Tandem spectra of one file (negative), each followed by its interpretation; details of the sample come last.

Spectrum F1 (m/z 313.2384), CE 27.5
{313.2386,100(C18H33O4- (precursor))  251.2378,67(C17H31O- (loss of CH2O3))  295.2278,26(C18H31O3- (loss of H2O))  252.2411,6  185.0065,4  296.2320,2}
Annotation: The ion is C18H33O4-.

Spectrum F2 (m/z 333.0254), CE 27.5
{151.0029,100  178.9978,87  109.0285,79  333.0248,72(C15H9O9- (precursor))  141.0184,62  125.0234,61  315.0149,57  206.9931,55  222.9883,52  166.9980,50  153.0185,47(C7H5O4- (loss of C8H4O5))  139.0027,44  169.0138,38(C7H5O5- (loss of C8H4O4))  111.0077,37  163.0030,37  133.0284,36  107.0128,33  287.0196,33  123.0077,33  168.0055,31  194.9931,29  190.9982,22}
Annotation: The ion is C15H9O9-.

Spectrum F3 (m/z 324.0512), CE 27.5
{269.0456,100(C15H9O5- (loss of C2HNO))  227.0346,40(C13H7O4- (loss of C4H3NO2))  284.0327,36(C15H8O6-•)  255.0295,32  59.0125,28  324.0510,25(C17H10NO6- (precursor))  270.0491,7  151.0033,6  256.0353,5  107.0127,5  225.0553,4(C14H9O3- (loss of C3HNO3))  172.0392,4  117.0334,4  201.0553,4  253.0494,3}
Annotation: Likely formula C17H11NO6 ([M-H]-, ion C17H10NO6-).

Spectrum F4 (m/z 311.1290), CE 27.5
{281.0820,100(C17H13O4- (loss of C2H6))  296.1056,70(C18H16O4-•)  311.1289,67(C19H19O4- (precursor))  121.0285,23  253.0870,16(C16H13O3- (loss of C3H6O))  159.0443,15  263.0717,8(C17H11O3- (loss of C2H8O))  282.0856,8  297.1088,6  235.0762,6(C16H11O2- (loss of C3H8O2))  225.0922,6(C15H13O2- (loss of C4H6O2))  109.0282,6  251.0712,5(C16H11O3- (loss of C3H8O))  59.0125,4}
Annotation: Likely formula C19H20O4 ([M-H]-, ion C19H19O4-).

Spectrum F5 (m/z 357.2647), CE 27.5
{357.2646,100(C20H37O5- (precursor))  327.2539,19(C19H35O4- (loss of CH2O))  185.1176,5(C10H17O3- (loss of C10H20O2))  339.2543,4(C20H35O4- (loss of H2O))  309.2435,3(C19H33O3- (loss of CH4O2))  297.2436,2(C18H33O3- (loss of C2H4O2))  328.2562,2  59.0125,1  121.0284,1  325.2391,1(C19H33O4- (loss of CH4O))  355.2506,1  342.0735,1  311.2585,1(C19H35O3- (loss of CH2O2))  71.0124,1  73.0281,1  227.1644,1  57.0331,1  61.9869,1}
Annotation: The ion is C20H37O5-.

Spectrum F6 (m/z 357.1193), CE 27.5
{195.0657,100(C10H11O4- (loss of C6H10O5))  180.0420,93(C9H8O4-•)  71.0126,49  101.0232,30  59.0125,25  357.1202,20(C16H21O9- (precursor))  113.0233,20  85.0283,18  161.0447,15  73.0282,14  89.0232,14  119.0341,5(C4H7O4-)  99.0075,5  196.0687,5  83.0126,5  181.0455,4  69.8919,4  57.0332,4  159.0291,4  95.0127,3}
Annotation: Likely formula C16H22O9 ([M-H]-, ion C16H21O9-).

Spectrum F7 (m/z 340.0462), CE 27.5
{300.0274,100(C15H8O7-•)  214.0140,47  340.0459,32(C17H10NO7- (precursor))  322.0358,27  59.0126,23  89.0232,21  151.0028,21  71.0126,18  271.0249,16  107.0127,16  313.0348,14(C16H9O7- (loss of HCN))  161.0234,11  101.0232,11  285.0406,10(C15H9O6- (loss of C2HNO))  179.0552,10  255.0289,10  212.0341,9  83.0126,7  301.0312,7  186.0189,7  113.0231,7  189.0184,6}
Annotation: Likely formula C17H11NO7 ([M-H]-, ion C17H10NO7-).

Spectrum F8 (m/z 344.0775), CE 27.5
{344.0769,100(C17H14NO7- (precursor))  137.0236,60(C7H5O3-)  125.0235,39  59.0126,27  179.0341,26(C9H7O4- (loss of C8H7NO3))  109.0286,24(C6H5O2-)  326.0674,23(C17H12NO6- (loss of H2O))  153.0187,22(C7H5O4- (loss of C10H9NO3))  164.0341,22  149.0238,21(C8H5O3- (loss of C9H9NO4))  161.0237,21(C9H5O3- (loss of C8H9NO4))  71.0126,21  139.0030,19  176.0346,19(C9H6NO3- (loss of C8H8O4))  151.0394,15(C8H7O3- (loss of C9H7NO4))  121.0284,14  123.0443,14(C7H7O2-)  177.0189,14(C9H5O4- (loss of C8H9NO3))  165.0187,13(C8H5O4- (loss of C9H9NO3))  167.0342,13(C8H7O4- (loss of C9H7NO3))  111.0076,12  188.0345,12(C10H6NO3- (loss of C7H8O4))}
Annotation: Likely formula C17H15NO7 ([M-H]-, ion C17H14NO7-).

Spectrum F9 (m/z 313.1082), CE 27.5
{313.1082,100(C18H17O5- (precursor))  283.0612,63(C16H11O5- (loss of C2H6))  298.0845,45(C17H14O5-•)  137.0235,41  265.0506,21(C16H9O4- (loss of C2H8O))  297.0767,10(C17H13O5- (loss of CH4))  282.0533,9  237.0556,7(C15H9O3- (loss of C3H8O2))  145.0285,7  255.0665,6(C15H11O4- (loss of C3H6O))  284.0645,6  266.0568,5  134.0358,5  162.0316,4  254.0586,4  174.0312,4  299.0877,3  279.0663,3(C17H11O4- (loss of CH6O))  109.0282,3  59.0123,2  227.0706,2  280.0732,2}
Annotation: Likely formula C18H18O5 ([M-H]-, ion C18H17O5-).

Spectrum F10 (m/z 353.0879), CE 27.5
{191.0555,100(C7H11O6- quinate)  192.0589,4}
Annotation: [M-H]- of C16H18O9: Chlorogenic Acid, O=C(C=Cc1ccc(O)c(O)c1)OC1CC(O)(C(=O)O)CC(O)C1O.
Possible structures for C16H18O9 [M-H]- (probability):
- Chlorogenic Acid, O=C(C=Cc1ccc(O)c(O)c1)OC1CC(O)(C(=O)O)CC(O)C1O, p=90%
- something else, p=10%

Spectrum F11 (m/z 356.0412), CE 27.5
{316.0222,100(C15H8O8-•)  356.0410,86(C17H10NO8- (precursor))  151.0029,48  178.9976,40  311.0187,29  139.0029,22  338.0303,21  271.0255,20  194.9931,17  299.0196,16  214.0136,15  111.0077,15  193.0135,14(C9H5O5- (loss of C8H5NO3))  301.0346,14(C15H9O7- (loss of C2HNO))  107.0128,14  65.0020,14  106.0654,13  317.0264,13  177.0185,13(C9H5O4- (loss of C8H5NO4))  161.0235,12  163.0032,12  149.0237,12(C8H5O3-)}
Annotation: The ion is C17H10NO8-.

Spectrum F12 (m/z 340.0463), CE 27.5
{300.0277,100(C15H8O7-•)  214.0140,38  340.0463,31(C17H10NO7- (precursor))  151.0029,25  322.0354,21  271.0251,20  285.0409,16(C15H9O6- (loss of C2HNO))  107.0125,14  59.0126,10  313.0364,9(C16H9O7- (loss of HCN))  301.0319,9  186.0191,8  89.0232,8  212.0346,8  255.0298,8  189.0189,8  71.0127,7  178.9971,7  161.0240,7(C9H5O3- (loss of C8H5NO4))  65.0019,6  83.0125,6  125.0231,6}
Annotation: Likely formula C17H11NO7 ([M-H]-, ion C17H10NO7-).

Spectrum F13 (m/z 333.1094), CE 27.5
{271.1089,100(C15H15N2O3- (loss of CH2O3))  246.1133,82(C14H16NO3- (loss of C2HNO3))  333.1089,50(C16H17N2O6- (precursor))  217.0740,38(C12H11NO3-•)  241.0979,28(C14H13N2O2- (loss of C2H4O4))  231.0897,18(C13H13NO3-•)  122.0601,17  259.1086,17(C14H15N2O3- (loss of C2H2O3))  289.1191,17(C15H17N2O4- (loss of CO2))  138.0552,16(C7H8NO2- (loss of C9H9NO4))  202.1231,14(C13H16NO- (loss of C3HNO5))  184.1122,13  166.0503,12(C8H8NO3- (loss of C8H9NO3))  253.0979,12(C15H13N2O2- (loss of CH4O4))  140.0708,11  216.1038,11(C13H14NO2- (loss of C3H3NO4))  172.1121,10  272.1124,7  247.1172,7  315.0991,7(C16H15N2O5- (loss of H2O))  104.0494,6  92.0492,6}
Annotation: Likely formula C16H18N2O6 ([M-H]-, ion C16H17N2O6-).

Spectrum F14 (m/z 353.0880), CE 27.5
{191.0556,100(C7H11O6- quinate)  173.0448,10(C7H9O5- from *C1CC(O)(C(=O)O)CC(O)C1O)  93.0335,9  85.0283,6  179.0344,6(C9H7O4- caffeate)  353.0877,5(C16H17O9- (precursor))  192.0591,4}
Annotation: [M-H]- of C16H18O9: Chlorogenic Acid, O=C(C=Cc1ccc(O)c(O)c1)OC1CC(O)(C(=O)O)CC(O)C1O.
Possible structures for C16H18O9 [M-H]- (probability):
- Chlorogenic Acid, O=C(C=Cc1ccc(O)c(O)c1)OC1CC(O)(C(=O)O)CC(O)C1O, p=90%
- something else, p=10%

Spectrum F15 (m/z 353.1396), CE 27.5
{323.0928,100(C19H15O5- (loss of C2H6))  338.1160,68(C20H18O5-•)  353.1394,54(C21H21O5- (precursor))  307.0976,24(C19H15O4- (loss of C2H6O))  308.0693,22  252.0791,21(C16H12O3-•)  267.1026,19(C17H15O3- (loss of C4H6O2))  224.0839,19(C15H12O2-•)  160.0158,17  280.0741,16(C17H12O4-•)  292.0745,15(C18H12O4-•)  264.0790,14(C17H12O3-•)  293.0820,14(C18H13O4- (loss of C3H8O))  324.0961,14  308.1052,13(C19H16O4-•)  322.1204,13(C20H18O4-•)  239.1077,10(C16H15O2- (loss of C5H6O3))  295.0975,9(C18H15O4- (loss of C3H6O))  191.0556,9  227.0710,8(C14H11O3- (loss of C7H10O2))  306.0897,8  339.1196,8}
Annotation: Likely formula C21H22O5 ([M-H]-, ion C21H21O5-).

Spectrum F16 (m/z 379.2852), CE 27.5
{379.2854,100(C23H39O4- (precursor))  335.2956,71(C22H39O2- (loss of CO2))  336.2986,10  317.2852,6(C22H37O- (loss of CH2O3))  361.2744,3}
Annotation: Likely formula C23H40O4 ([M-H]-, ion C23H39O4-).

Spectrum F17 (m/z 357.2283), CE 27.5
{357.2285,100(C19H33O6- (precursor))  295.2277,26(C18H31O3- (loss of CH2O3))  269.2484,25(C17H33O2- (loss of C2O4))  223.2063,21(C15H27O- (loss of C4H6O5))  101.0597,15  251.2377,13(C17H31O- (loss of C2H2O5))  339.2182,12(C19H31O5- (loss of H2O))  313.2391,10(C18H33O4- (loss of CO2))  83.0490,8  59.0125,7  71.0126,6  71.0490,5  121.0286,5  145.0496,4  241.2170,4(C15H29O2- (loss of C4H4O4))  267.1965,4(C16H27O3- (loss of C3H6O3))  327.0512,4  127.0393,3(C6H7O3-)  211.1701,3(C13H23O2- (loss of C6H10O4))  342.0775,3  270.2526,2  312.0272,2}
Annotation: Likely formula C19H34O6 ([M-H]-, ion C19H33O6-).

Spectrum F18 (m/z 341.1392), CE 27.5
{311.0925,100(C18H15O5- (loss of C2H6))  341.1393,82(C20H21O5- (precursor))  326.1157,76(C19H18O5-•)  283.0976,53(C17H15O4- (loss of C3H6O))  325.1081,16(C19H17O5- (loss of CH4))  255.1022,10(C16H15O3- (loss of C4H6O2))  312.0956,10  238.0631,9  327.1194,7  224.0473,6  295.0976,6(C18H15O4- (loss of C2H6O))  266.0584,6  298.1208,5  269.1183,5(C17H17O3- (loss of C3H4O2))  284.1010,4  59.0125,4  89.0232,4  241.0870,4  296.1044,4  239.1075,4(C16H15O2- (loss of C4H6O3))  310.1210,3  145.0287,3}
Annotation: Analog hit: 3-(3,4-dimethoxyphenyl)-6-hydroxy-4-methyl-2H-chromen-2-one | COc1ccc(-c2c(C)c3cc(O)ccc3oc2=O)cc1OC | [M-H]- | delta +30.0470 | +C2H6. (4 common, 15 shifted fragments) Likely C20H22O5, observed as [M-H]-. The formula is firmer than the structure. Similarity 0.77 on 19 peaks.

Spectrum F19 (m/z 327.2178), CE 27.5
{327.2177,100(C18H31O5- (precursor))  211.1334,23(C12H19O3- (loss of C6H12O2))  171.1018,18  229.1442,14(C12H21O4- (loss of C6H10O))  85.0283,8  97.0647,6  183.1383,5(C11H19O2- (loss of C7H12O3))  221.1181,4  291.1966,3(C18H27O3- (loss of 2 H2O))  127.1118,3  57.0333,3  69.0333,3  209.1188,2(C12H17O3- (loss of C6H14O2))  239.1288,2(C13H19O4- (loss of C5H12O))  137.0963,2  71.0126,2  309.2067,2(C18H29O4- (loss of H2O))  125.0962,1  193.1228,1(C12H17O2- (loss of C6H14O3))  95.0491,1  212.1365,1  59.0125,1}
Annotation: Lipid FA 18:2;O3 (C18H32O5, [M-H]-), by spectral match. Only the carbons, unsaturation and extra oxygens of the chain are known.

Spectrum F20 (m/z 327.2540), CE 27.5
{327.2541,100(C19H35O4- (precursor))  265.2536,72(C18H33O- (loss of CH2O3))  309.2436,25(C19H33O3- (loss of H2O))  266.2567,6  310.2468,2}
Annotation: Likely formula C19H36O4 ([M-H]-, ion C19H35O4-). Likely class: Fatty Acyls.
Possible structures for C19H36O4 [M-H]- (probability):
- Nonadecandioic acid, O=C(O)CCCCCCCCCCCCCCCCCC(=O)O, p=45%
- 4-propan-2-ylhexadecanedioic acid, CC(C)C(CCCCCCCCCCCC(=O)O)CCC(=O)O, p=4%
- something else, p=51%

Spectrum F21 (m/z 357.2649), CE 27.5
{357.2646,100(C20H37O5- (precursor))  327.2540,21(C19H35O4- (loss of CH2O))  339.2544,4(C20H35O4- (loss of H2O))  185.1177,4(C10H17O3- (loss of C10H20O2))  297.2430,2(C18H33O3- (loss of C2H4O2))  309.2445,2(C19H33O3- (loss of CH4O2))  328.2576,2  83.0126,2  59.0124,1  121.0284,1  163.0387,1  355.2492,1  162.0314,1  325.2383,1(C19H33O4- (loss of CH4O))  123.0077,1  179.0707,1(C10H11O3- (loss of C10H26O2))  342.0743,1  123.0439,1  139.1116,1  161.0596,1  199.1337,1(C11H19O3- (loss of C9H18O2))  327.1243,1}
Annotation: The ion is C20H37O5-.

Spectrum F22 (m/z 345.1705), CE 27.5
{243.0659,100(C14H11O4- (loss of C6H14O))  228.0423,58(C13H8O4-•)  345.1704,54(C20H25O5- (precursor))  330.1469,23(C19H22O5-•)  164.0471,15(C9H8O3-•)  257.0816,10(C15H13O4- (loss of C5H12O))  200.0473,9  258.0893,8  211.0393,7  227.0345,7  244.0692,7  137.0237,4(C7H5O3-)  179.0707,4(C10H11O3- (loss of C10H14O2))  136.0154,4  229.0456,3}
Annotation: Likely formula C20H26O5 ([M-H]-, ion C20H25O5-).
Possible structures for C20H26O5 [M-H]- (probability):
- COc1cc(C(c2ccc(O)c(OC)c2)C(C)C(C)CO)ccc1O, p=49%
- COc1cc(C(c2ccc(O)c(OC)c2)C(CO)C(C)C)ccc1O, p=3%
- something else, p=48%

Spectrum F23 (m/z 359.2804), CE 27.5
{359.2803,100(C20H39O5- (precursor))  313.2385,7(C18H33O4- (loss of C2H6O))  341.2697,2(C20H37O4- (loss of H2O))  57.0333,2  357.2644,1  311.2593,1(C19H35O3- (loss of CH4O2))  311.2217,1  314.2415,1  59.0125,1  295.2278,1(C18H31O3- (loss of C2H8O2))  141.1277,1(C9H17O-)  287.2224,1(C16H31O4- (loss of C4H8O))  69.0334,1  111.0077,1  127.1122,1(C8H15O-)  185.1174,1  197.0820,1}
Annotation: Likely formula C20H40O5 ([M-H]-, ion C20H39O5-).
Possible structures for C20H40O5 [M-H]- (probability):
- ethyl 9,10,18-trihydroxyoctadecanoate, CCOC(=O)CCCCCCCC(O)C(O)CCCCCCCCO, p=10%
- something else, p=90%

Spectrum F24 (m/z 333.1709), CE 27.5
{274.1574,100(C17H22O3-•)  289.1809,53(C18H25O3- (loss of CO2))  148.0519,17  256.1468,15(C17H20O2-•)  135.0442,14  147.0441,9  191.0707,8(C11H11O3- (loss of C8H14O2))  59.0125,8  275.1604,8  290.1854,6  136.0521,6  172.0526,6  149.0600,5(C9H9O2- (loss of C10H16O3))  187.0755,5}
Annotation: The ion is C19H25O5-.

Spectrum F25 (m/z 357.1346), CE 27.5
{203.0708,100(C12H11O3- (loss of C8H10O3))  177.0549,90(C10H9O3- (loss of C10H12O3))  221.0815,71(C12H13O4- (loss of C8H8O2))  339.1239,36(C20H19O5- (loss of H2O))  123.0442,35  191.0709,33(C11H11O3- (loss of C9H10O3))  357.1346,32(C20H21O6- (precursor))  160.0523,27(C10H8O2-•)  178.0624,25  108.0207,23  224.0689,20(C11H12O5-•)  159.0443,19(C10H7O2- (loss of C10H14O4))  188.0473,17(C11H8O3-•)  206.0581,17(C11H10O4-•)  187.0393,14(C11H7O3- (loss of C9H14O3))  192.0784,12(C11H12O3-•)  327.1240,11(C19H19O5- (loss of CH2O))  174.0315,10(C10H6O3-•)  210.0533,9  150.0317,9  149.0603,9(C9H9O2-)  175.0754,9}
Annotation: Likely formula C20H22O6 ([M-H]-, ion C20H21O6-).

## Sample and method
Species named by the depositors: Cinnamomum camphora
Acquired on: Q Exactive
Data set: Reference metabolome of Cinnamomum camphora, several tissues, redundant spectra removed
